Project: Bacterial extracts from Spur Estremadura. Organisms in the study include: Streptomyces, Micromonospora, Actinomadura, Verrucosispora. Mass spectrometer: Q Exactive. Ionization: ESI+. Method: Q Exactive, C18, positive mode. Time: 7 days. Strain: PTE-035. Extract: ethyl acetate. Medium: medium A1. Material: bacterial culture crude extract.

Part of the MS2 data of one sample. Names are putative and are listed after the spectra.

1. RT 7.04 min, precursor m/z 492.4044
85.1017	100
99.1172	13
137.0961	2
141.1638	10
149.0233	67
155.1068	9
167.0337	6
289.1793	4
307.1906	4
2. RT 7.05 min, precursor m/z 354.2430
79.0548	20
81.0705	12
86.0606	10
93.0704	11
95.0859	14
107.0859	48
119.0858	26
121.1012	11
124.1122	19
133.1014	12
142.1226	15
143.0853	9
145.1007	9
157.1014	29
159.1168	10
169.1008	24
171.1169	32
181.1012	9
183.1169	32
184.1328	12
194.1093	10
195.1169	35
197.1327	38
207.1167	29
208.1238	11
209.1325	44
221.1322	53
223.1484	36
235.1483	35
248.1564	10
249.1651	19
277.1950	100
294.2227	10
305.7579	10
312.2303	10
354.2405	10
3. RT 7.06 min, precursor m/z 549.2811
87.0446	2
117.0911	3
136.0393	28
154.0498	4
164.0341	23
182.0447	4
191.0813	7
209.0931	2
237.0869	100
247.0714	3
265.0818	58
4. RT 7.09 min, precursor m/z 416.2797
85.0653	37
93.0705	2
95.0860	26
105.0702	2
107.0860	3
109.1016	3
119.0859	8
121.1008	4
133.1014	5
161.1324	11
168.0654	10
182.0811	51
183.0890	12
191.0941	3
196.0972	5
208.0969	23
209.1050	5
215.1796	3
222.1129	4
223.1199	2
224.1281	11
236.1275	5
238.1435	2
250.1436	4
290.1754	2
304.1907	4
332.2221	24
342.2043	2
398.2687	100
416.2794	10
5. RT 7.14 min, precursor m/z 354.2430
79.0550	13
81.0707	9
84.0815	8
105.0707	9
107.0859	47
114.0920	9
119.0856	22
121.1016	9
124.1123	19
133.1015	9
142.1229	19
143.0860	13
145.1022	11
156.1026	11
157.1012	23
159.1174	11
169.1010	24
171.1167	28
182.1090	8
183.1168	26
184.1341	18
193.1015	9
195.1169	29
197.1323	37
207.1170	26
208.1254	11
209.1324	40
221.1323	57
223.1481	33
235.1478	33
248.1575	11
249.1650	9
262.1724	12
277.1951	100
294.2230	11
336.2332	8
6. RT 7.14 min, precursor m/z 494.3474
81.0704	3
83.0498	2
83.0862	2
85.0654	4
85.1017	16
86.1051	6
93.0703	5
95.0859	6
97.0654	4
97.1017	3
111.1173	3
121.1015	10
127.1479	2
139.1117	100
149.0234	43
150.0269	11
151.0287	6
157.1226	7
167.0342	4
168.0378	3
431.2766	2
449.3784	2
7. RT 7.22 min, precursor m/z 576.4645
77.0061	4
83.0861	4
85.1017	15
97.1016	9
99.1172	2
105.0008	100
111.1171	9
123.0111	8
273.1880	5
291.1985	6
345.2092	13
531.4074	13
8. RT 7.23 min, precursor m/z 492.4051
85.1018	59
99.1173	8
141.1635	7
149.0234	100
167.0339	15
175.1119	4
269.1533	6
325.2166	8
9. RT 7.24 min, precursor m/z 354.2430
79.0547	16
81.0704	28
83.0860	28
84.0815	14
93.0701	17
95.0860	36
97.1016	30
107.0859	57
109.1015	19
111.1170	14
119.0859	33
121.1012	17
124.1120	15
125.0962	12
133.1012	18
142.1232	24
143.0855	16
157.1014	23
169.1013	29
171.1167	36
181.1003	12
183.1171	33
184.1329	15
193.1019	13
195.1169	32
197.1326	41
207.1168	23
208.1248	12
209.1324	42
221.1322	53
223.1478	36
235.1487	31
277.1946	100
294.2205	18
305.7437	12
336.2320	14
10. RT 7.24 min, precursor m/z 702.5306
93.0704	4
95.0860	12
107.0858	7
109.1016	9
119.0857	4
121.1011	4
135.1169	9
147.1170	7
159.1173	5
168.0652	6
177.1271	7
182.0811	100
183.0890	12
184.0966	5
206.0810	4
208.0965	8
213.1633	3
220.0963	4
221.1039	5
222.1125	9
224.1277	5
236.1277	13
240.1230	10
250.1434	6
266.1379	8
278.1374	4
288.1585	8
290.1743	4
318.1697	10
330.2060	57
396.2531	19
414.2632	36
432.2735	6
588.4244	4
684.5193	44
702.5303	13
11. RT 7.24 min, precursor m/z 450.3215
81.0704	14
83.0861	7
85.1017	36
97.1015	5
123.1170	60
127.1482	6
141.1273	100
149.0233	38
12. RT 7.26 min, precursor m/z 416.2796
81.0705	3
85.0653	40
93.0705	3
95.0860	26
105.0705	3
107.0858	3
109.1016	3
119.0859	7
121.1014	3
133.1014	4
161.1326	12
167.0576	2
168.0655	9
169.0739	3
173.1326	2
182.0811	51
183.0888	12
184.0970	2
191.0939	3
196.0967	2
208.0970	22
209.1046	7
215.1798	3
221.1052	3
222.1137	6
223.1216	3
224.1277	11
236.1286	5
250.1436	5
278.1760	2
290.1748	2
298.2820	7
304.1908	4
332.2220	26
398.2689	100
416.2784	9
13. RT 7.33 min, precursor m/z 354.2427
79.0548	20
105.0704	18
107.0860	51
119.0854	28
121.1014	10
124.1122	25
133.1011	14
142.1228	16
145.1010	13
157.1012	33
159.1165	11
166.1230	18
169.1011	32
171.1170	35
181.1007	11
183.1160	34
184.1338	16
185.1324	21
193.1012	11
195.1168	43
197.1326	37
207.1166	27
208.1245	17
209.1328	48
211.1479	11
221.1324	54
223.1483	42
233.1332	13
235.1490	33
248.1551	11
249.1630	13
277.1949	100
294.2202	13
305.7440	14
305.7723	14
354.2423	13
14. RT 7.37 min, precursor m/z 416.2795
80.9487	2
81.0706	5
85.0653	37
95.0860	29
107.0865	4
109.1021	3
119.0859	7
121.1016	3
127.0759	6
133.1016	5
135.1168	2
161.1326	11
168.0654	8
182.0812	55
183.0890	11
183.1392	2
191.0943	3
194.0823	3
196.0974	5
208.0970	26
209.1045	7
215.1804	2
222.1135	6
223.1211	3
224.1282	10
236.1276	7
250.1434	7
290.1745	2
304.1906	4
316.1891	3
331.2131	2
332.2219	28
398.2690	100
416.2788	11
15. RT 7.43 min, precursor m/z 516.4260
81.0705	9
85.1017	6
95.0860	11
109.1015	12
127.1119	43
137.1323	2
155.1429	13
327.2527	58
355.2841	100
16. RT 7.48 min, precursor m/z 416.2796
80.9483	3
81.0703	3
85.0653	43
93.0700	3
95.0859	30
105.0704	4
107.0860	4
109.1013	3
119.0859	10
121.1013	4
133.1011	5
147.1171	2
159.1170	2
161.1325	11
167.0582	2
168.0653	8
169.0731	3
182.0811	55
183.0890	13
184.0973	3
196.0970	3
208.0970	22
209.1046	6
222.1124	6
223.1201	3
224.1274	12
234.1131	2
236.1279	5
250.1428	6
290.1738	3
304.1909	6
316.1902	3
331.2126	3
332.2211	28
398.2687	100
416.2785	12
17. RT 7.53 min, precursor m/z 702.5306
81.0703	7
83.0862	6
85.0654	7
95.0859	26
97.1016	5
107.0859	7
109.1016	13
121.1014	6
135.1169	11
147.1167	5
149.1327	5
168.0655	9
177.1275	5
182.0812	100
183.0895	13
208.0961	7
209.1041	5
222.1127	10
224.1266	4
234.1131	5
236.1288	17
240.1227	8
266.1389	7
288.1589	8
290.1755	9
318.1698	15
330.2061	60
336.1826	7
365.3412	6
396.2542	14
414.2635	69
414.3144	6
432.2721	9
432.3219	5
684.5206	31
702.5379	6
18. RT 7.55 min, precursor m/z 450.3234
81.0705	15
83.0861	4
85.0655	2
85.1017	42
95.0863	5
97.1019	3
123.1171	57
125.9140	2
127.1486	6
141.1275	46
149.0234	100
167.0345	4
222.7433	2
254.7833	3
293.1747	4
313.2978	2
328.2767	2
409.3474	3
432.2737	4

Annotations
1 (492.4044): Ion C30H54NO4+, likely [M+NH4]+ of C30H50O4; structure open.
Chance of each structure for C30H50O4 [M+NH4]+: Diundecyl phthalate, CCCCCCCCCCCOC(=O)c1ccccc1C(=O)OCCCCCCCCCCC, p=4%; bis(9-methyldecyl) benzene-1,4-dicarboxylate, CC(C)CCCCCCCCOC(=O)c1ccc(C(=O)OCCCCCCCCC(C)C)cc1, p=3%; CCCCCCCCCCCCOC(=O)c1ccc(C(=O)OCCCCCCCCCC)cc1 (in silico), p=3%; none of these, p=90%
Fragment ions: 85.1017 C6H13+; 99.1172 C7H15+; 141.1638 C10H21+; 149.0233 C8H5O3+; 155.1068 C9H15O2+; 167.0337 C8H7O4+
2 (354.2430): The ion is C23H32NO2+.
Fragment ions: 79.0548 C6H7+; 81.0705 C6H9+; 86.0606 C4H8NO+; 93.0704 C7H9+; 95.0859 C7H11+; 107.0859 C8H11+; 119.0858 C9H11+; 121.1012 C9H13+; 124.1122 C8H14N+; 133.1014 C10H13+; 142.1226 C8H16NO+; 143.0853 C11H11+; 145.1007 C11H13+; 157.1014 C12H13+ (loss of C11H19NO2); 159.1168 C12H15+ (loss of C11H17NO2); 169.1008 C13H13+ (loss of C10H19NO2); 171.1169 C13H15+ (loss of C10H17NO2); 181.1012 C14H13+ (loss of C9H19NO2); 183.1169 C14H15+ (loss of C9H17NO2); 184.1328 C10H18NO2+ (loss of C13H14); 194.1093 C15H14+•; 195.1169 C15H15+ (loss of C8H17NO2); 197.1327 C15H17+ (loss of C8H15NO2); 207.1167 C16H15+ (loss of C7H17NO2); 208.1238 C16H16+•; 209.1325 C16H17+ (loss of C7H15NO2); 221.1322 C17H17+ (loss of C6H15NO2); 223.1484 C17H19+ (loss of C6H13NO2); 235.1483 C18H19+ (loss of C5H13NO2); 248.1564 C19H20+•; 249.1651 C19H21+ (loss of C4H11NO2); 277.1950 C21H25+ (loss of C2H7NO2); 294.2227 C21H28N+ (loss of C2H4O2); 312.2303 C21H30NO+ (loss of C2H2O); 354.2405 C23H32NO2+ precursor
3 (549.2811): C28H40N2O9, seen as [M+H]+. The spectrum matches Antimycin A, CCCCCCC1C(=O)OC(C)C(NC(=O)c2cccc(NC=O)c2O)C(=O)OC(C)C1OC(=O)CC(C)C (MSI level 2).
Fragment ions: 136.0393 C7H6NO2+ (piece *c1cccc(NC=O)c1O); 154.0498 C7H8NO3+; 164.0341 C8H6NO3+ (piece *C(=O)c1cccc(NC=O)c1O); 182.0447 C8H8NO4+; 191.0813 C10H11N2O2+; 209.0931 C10H13N2O3+; 237.0869 C11H13N2O4+; 247.0714 C12H11N2O4+; 265.0818 C12H13N2O5+
4 (416.2797): Tentative: Piericidin-A1-CD (C25H37NO4, [M+H]+), CC=C(C)C(O)C(C)C=C(C)C=CCC(C)=CCc1[nH]c(OC)c(OC)c(=O)c1C, or a close isomer.
Fragment ions: 107.0860 C8H11+; 109.1016 C8H13+; 119.0859 C9H11+; 121.1008 C9H13+; 133.1014 C10H13+; 161.1324 C12H17+; 168.0654 C8H10NO3+; 182.0811 C9H12NO3+; 196.0972 C10H14NO3+; 208.0969 C11H14NO3+; 215.1796 C16H23+; 222.1129 C12H16NO3+ (loss of C13H22O); 224.1281 C12H18NO3+ (loss of C13H20O); 236.1275 C13H18NO3+ (loss of C12H20O); 238.1435 C13H20NO3+ (loss of C12H18O); 250.1436 C14H20NO3+ (loss of C11H18O); 290.1754 C17H24NO3+ (loss of C8H14O); 304.1907 C18H26NO3+ (loss of C7H12O); 332.2221 C20H30NO3+ (loss of C5H8O); 342.2043 C21H28NO3+ (loss of C4H10O); 398.2687 C25H36NO3+ (loss of H2O); 416.2794 C25H38NO4+ precursor
5 (354.2430): The ion is C23H32NO2+.
Fragment ions: 79.0550 C6H7+; 81.0707 C6H9+; 84.0815 C5H10N+; 105.0707 C8H9+; 107.0859 C8H11+; 114.0920 C6H12NO+; 119.0856 C9H11+; 121.1016 C9H13+; 124.1123 C8H14N+; 133.1015 C10H13+; 142.1229 C8H16NO+; 143.0860 C11H11+; 145.1022 C11H13+; 156.1026 C8H14NO2+ (loss of C15H18); 157.1012 C12H13+ (loss of C11H19NO2); 159.1174 C12H15+ (loss of C11H17NO2); 169.1010 C13H13+ (loss of C10H19NO2); 171.1167 C13H15+ (loss of C10H17NO2); 183.1168 C14H15+ (loss of C9H17NO2); 184.1341 C10H18NO2+ (loss of C13H14); 193.1015 C15H13+ (loss of C8H19NO2); 195.1169 C15H15+ (loss of C8H17NO2); 197.1323 C15H17+ (loss of C8H15NO2); 207.1170 C16H15+ (loss of C7H17NO2); 208.1254 C16H16+•; 209.1324 C16H17+ (loss of C7H15NO2); 221.1323 C17H17+ (loss of C6H15NO2); 223.1481 C17H19+ (loss of C6H13NO2); 235.1478 C18H19+ (loss of C5H13NO2); 248.1575 C19H20+•; 249.1650 C19H21+ (loss of C4H11NO2); 262.1724 C20H22+•; 277.1951 C21H25+ (loss of C2H7NO2); 294.2230 C21H28N+ (loss of C2H4O2); 336.2332 C23H30NO+ (loss of H2O)
6 (494.3474): The ion is C28H48NO6+.
Fragment ions: 85.1017 C6H13+; 93.0703 C7H9+; 95.0859 C7H11+; 97.0654 C6H9O+; 121.1015 C9H13+; 139.1117 C9H15O+; 149.0234 C8H5O3+; 157.1226 C9H17O2+; 167.0342 C8H7O4+
7 (576.4645): Ion C32H66NO5S+, likely [M+NH4]+ of C32H62O5S; structure open.
Fragment ions: 77.0061 C2H5OS+; 85.1017 C6H13+; 97.1016 C7H13+; 105.0008 C3H5O2S+; 111.1171 C8H15+; 123.0111 C3H7O3S+; 273.1880 C15H29O2S+; 291.1985 C15H31O3S+; 531.4074 C30H59O5S+ (loss of C2H7N)
8 (492.4051): Ion C30H54NO4+, likely [M+NH4]+ of C30H50O4; structure open.
Chance of each structure for C30H50O4 [M+NH4]+: Diundecyl phthalate, CCCCCCCCCCCOC(=O)c1ccccc1C(=O)OCCCCCCCCCCC, p=4%; bis(9-methyldecyl) benzene-1,4-dicarboxylate, CC(C)CCCCCCCCOC(=O)c1ccc(C(=O)OCCCCCCCCC(C)C)cc1, p=3%; CCCCCCCCCCCCOC(=O)c1ccc(C(=O)OCCCCCCCCCC)cc1 (in silico), p=3%; none of these, p=90%
Fragment ions: 85.1018 C6H13+; 99.1173 C7H15+; 141.1635 C10H21+; 149.0234 C8H5O3+; 167.0339 C8H7O4+; 175.1119 C12H15O+; 269.1533 C18H21O2+
9 (354.2430): The ion is C23H32NO2+.
Fragment ions: 79.0547 C6H7+; 81.0704 C6H9+; 83.0860 C6H11+; 84.0815 C5H10N+; 93.0701 C7H9+; 95.0860 C7H11+; 97.1016 C7H13+; 107.0859 C8H11+; 109.1015 C8H13+; 111.1170 C8H15+; 119.0859 C9H11+; 121.1012 C9H13+; 124.1120 C8H14N+; 125.0962 C8H13O+; 133.1012 C10H13+; 142.1232 C8H16NO+; 143.0855 C11H11+; 157.1014 C12H13+ (loss of C11H19NO2); 169.1013 C13H13+ (loss of C10H19NO2); 171.1167 C13H15+ (loss of C10H17NO2); 181.1003 C14H13+ (loss of C9H19NO2); 183.1171 C14H15+ (loss of C9H17NO2); 184.1329 C10H18NO2+ (loss of C13H14); 193.1019 C15H13+ (loss of C8H19NO2); 195.1169 C15H15+ (loss of C8H17NO2); 197.1326 C15H17+ (loss of C8H15NO2); 207.1168 C16H15+ (loss of C7H17NO2); 208.1248 C16H16+•; 209.1324 C16H17+ (loss of C7H15NO2); 221.1322 C17H17+ (loss of C6H15NO2); 223.1478 C17H19+ (loss of C6H13NO2); 235.1487 C18H19+ (loss of C5H13NO2); 277.1946 C21H25+ (loss of C2H7NO2); 294.2205 C21H28N+ (loss of C2H4O2); 336.2320 C23H30NO+ (loss of H2O)
10 (702.5306): Ion C42H72NO7+, likely [M+H]+ of C42H71NO7; structure open.
Fragment ions: 95.0860 C7H11+; 107.0858 C8H11+; 109.1016 C8H13+; 135.1169 C10H15+; 147.1170 C11H15+; 159.1173 C12H15+; 168.0652 C8H10NO3+; 177.1271 C12H17O+; 182.0811 C9H12NO3+; 183.0890 C9H13NO3+•; 184.0966 C9H14NO3+; 208.0965 C11H14NO3+; 222.1125 C12H16NO3+; 224.1277 C12H18NO3+; 236.1277 C13H18NO3+; 240.1230 C12H18NO4+; 250.1434 C14H20NO3+; 266.1379 C14H20NO4+; 278.1374 C15H20NO4+; 288.1585 C17H22NO3+; 290.1743 C17H24NO3+; 318.1697 C18H24NO4+; 330.2060 C20H28NO3+; 396.2531 C22H36O6+•; 414.2632 C25H36NO4+; 432.2735 C25H38NO5+; 684.5193 C42H70NO6+ (loss of H2O); 702.5303 C42H72NO7+ precursor
11 (450.3215): Ion C26H44NO5+, likely [M+NH4]+ of C26H40O5; structure open. Likely class: Benzene and substituted derivatives.
Fragment ions: 81.0704 C6H9+; 83.0861 C6H11+; 85.1017 C6H13+; 97.1015 C7H13+; 123.1170 C9H15+; 127.1482 C9H19+; 141.1273 C9H17O+; 149.0233 C8H5O3+
12 (416.2796): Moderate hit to Piericidin-A1-CD, CC=C(C)C(O)C(C)C=C(C)C=CCC(C)=CCc1[nH]c(OC)c(OC)c(=O)c1C; C25H37NO4 as [M+H]+. The formula is firmer than the structure.
Fragment ions: 107.0858 C8H11+; 109.1016 C8H13+; 119.0859 C9H11+; 121.1014 C9H13+; 133.1014 C10H13+; 161.1326 C12H17+; 168.0655 C8H10NO3+; 182.0811 C9H12NO3+; 184.0970 C9H14NO3+; 196.0967 C10H14NO3+; 208.0970 C11H14NO3+; 215.1798 C16H23+; 222.1137 C12H16NO3+ (loss of C13H22O); 224.1277 C12H18NO3+ (loss of C13H20O); 236.1286 C13H18NO3+ (loss of C12H20O); 250.1436 C14H20NO3+ (loss of C11H18O); 290.1748 C17H24NO3+ (loss of C8H14O); 304.1908 C18H26NO3+ (loss of C7H12O); 332.2220 C20H30NO3+ (loss of C5H8O); 398.2689 C25H36NO3+ (loss of H2O); 416.2784 C25H38NO4+ precursor
13 (354.2427): The ion is C23H32NO2+.
Fragment ions: 79.0548 C6H7+; 105.0704 C8H9+; 107.0860 C8H11+; 119.0854 C9H11+; 121.1014 C9H13+; 124.1122 C8H14N+; 133.1011 C10H13+; 142.1228 C8H16NO+; 145.1010 C11H13+; 157.1012 C12H13+ (loss of C11H19NO2); 159.1165 C12H15+ (loss of C11H17NO2); 166.1230 C10H16NO+ (loss of C13H16O); 169.1011 C13H13+ (loss of C10H19NO2); 171.1170 C13H15+ (loss of C10H17NO2); 181.1007 C14H13+ (loss of C9H19NO2); 183.1160 C14H15+ (loss of C9H17NO2); 184.1338 C10H18NO2+ (loss of C13H14); 185.1324 C14H17+ (loss of C9H15NO2); 193.1012 C15H13+ (loss of C8H19NO2); 195.1168 C15H15+ (loss of C8H17NO2); 197.1326 C15H17+ (loss of C8H15NO2); 207.1166 C16H15+ (loss of C7H17NO2); 208.1245 C16H16+•; 209.1328 C16H17+ (loss of C7H15NO2); 211.1479 C16H19+ (loss of C7H13NO2); 221.1324 C17H17+ (loss of C6H15NO2); 223.1483 C17H19+ (loss of C6H13NO2); 235.1490 C18H19+ (loss of C5H13NO2); 248.1551 C19H20+•; 249.1630 C19H21+ (loss of C4H11NO2); 277.1949 C21H25+ (loss of C2H7NO2); 294.2202 C21H28N+ (loss of C2H4O2); 354.2423 C23H32NO2+ precursor
14 (416.2795): Level 3: C25H37NO4 | [M+H]+ | Piericidin-A1-CD or isomer | CC(C=CCC(C)=CCc1[nH]c(OC)c(OC)c(=O)c1C)=CC(C)C(O)C(C)=CC.
Fragment ions: 107.0865 C8H11+; 109.1021 C8H13+; 119.0859 C9H11+; 121.1016 C9H13+; 133.1016 C10H13+; 135.1168 C10H15+; 161.1326 C12H17+; 168.0654 C8H10NO3+; 182.0812 C9H12NO3+; 196.0974 C10H14NO3+; 208.0970 C11H14NO3+; 215.1804 C16H23+; 222.1135 C12H16NO3+ (loss of C13H22O); 224.1282 C12H18NO3+ (loss of C13H20O); 236.1276 C13H18NO3+ (loss of C12H20O); 250.1434 C14H20NO3+ (loss of C11H18O); 290.1745 C17H24NO3+ (loss of C8H14O); 304.1906 C18H26NO3+ (loss of C7H12O); 316.1891 C19H26NO3+ (loss of C6H12O); 332.2219 C20H30NO3+ (loss of C5H8O); 398.2690 C25H36NO3+ (loss of H2O); 416.2788 C25H38NO4+ precursor
15 (516.4260): Ion C29H58NO6+, likely [M+NH4]+ of C29H54O6; structure open.
Fragment ions: 81.0705 C6H9+; 85.1017 C6H13+; 95.0860 C7H11+; 109.1015 C8H13+; 127.1119 C8H15O+; 155.1429 C10H19O+; 327.2527 C19H35O4+ (loss of C10H23NO2); 355.2841 C21H39O4+ (loss of C8H19NO2)
16 (416.2796): Formula C25H37NO4, ion [M+H]+. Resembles Piericidin-A1-CD (CC=C(C)C(O)C(C)C=C(C)C=CCC(C)=CCc1[nH]c(OC)c(OC)c(=O)c1C) but not peak for peak; possibly an isomer.
Fragment ions: 107.0860 C8H11+; 109.1013 C8H13+; 119.0859 C9H11+; 121.1013 C9H13+; 133.1011 C10H13+; 159.1170 C12H15+; 161.1325 C12H17+; 168.0653 C8H10NO3+; 182.0811 C9H12NO3+; 184.0973 C9H14NO3+; 196.0970 C10H14NO3+; 208.0970 C11H14NO3+; 222.1124 C12H16NO3+ (loss of C13H22O); 224.1274 C12H18NO3+ (loss of C13H20O); 236.1279 C13H18NO3+ (loss of C12H20O); 250.1428 C14H20NO3+ (loss of C11H18O); 290.1738 C17H24NO3+ (loss of C8H14O); 304.1909 C18H26NO3+ (loss of C7H12O); 316.1902 C19H26NO3+ (loss of C6H12O); 332.2211 C20H30NO3+ (loss of C5H8O); 398.2687 C25H36NO3+ (loss of H2O); 416.2785 C25H38NO4+ precursor
17 (702.5306): Ion C42H72NO7+, likely [M+H]+ of C42H71NO7; structure open.
Fragment ions: 81.0703 C6H9+; 83.0862 C6H11+; 85.0654 C5H9O+; 95.0859 C7H11+; 97.1016 C7H13+; 107.0859 C8H11+; 109.1016 C8H13+; 121.1014 C9H13+; 135.1169 C10H15+; 147.1167 C11H15+; 149.1327 C11H17+; 168.0655 C8H10NO3+; 177.1275 C12H17O+; 182.0812 C9H12NO3+; 183.0895 C9H13NO3+•; 208.0961 C11H14NO3+; 222.1127 C12H16NO3+; 234.1131 C13H16NO3+; 236.1288 C13H18NO3+; 240.1227 C12H18NO4+; 266.1389 C14H20NO4+; 288.1589 C17H22NO3+; 290.1755 C17H24NO3+; 318.1698 C18H24NO4+; 330.2061 C20H28NO3+; 336.1826 C18H26NO5+; 365.3412 C24H45O2+; 414.2635 C25H36NO4+; 432.2721 C25H38NO5+; 684.5206 C42H70NO6+ (loss of H2O); 702.5379 C42H72NO7+ precursor
18 (450.3234): Ion C26H44NO5+, likely [M+NH4]+ of C26H40O5; structure open.
Fragment ions: 81.0705 C6H9+; 83.0861 C6H11+; 85.1017 C6H13+; 95.0863 C7H11+; 123.1171 C9H15+; 127.1486 C9H19+; 141.1275 C9H17O+; 149.0234 C8H5O3+; 167.0345 C8H7O4+; 293.1747 C17H25O4+ (loss of C9H19NO)
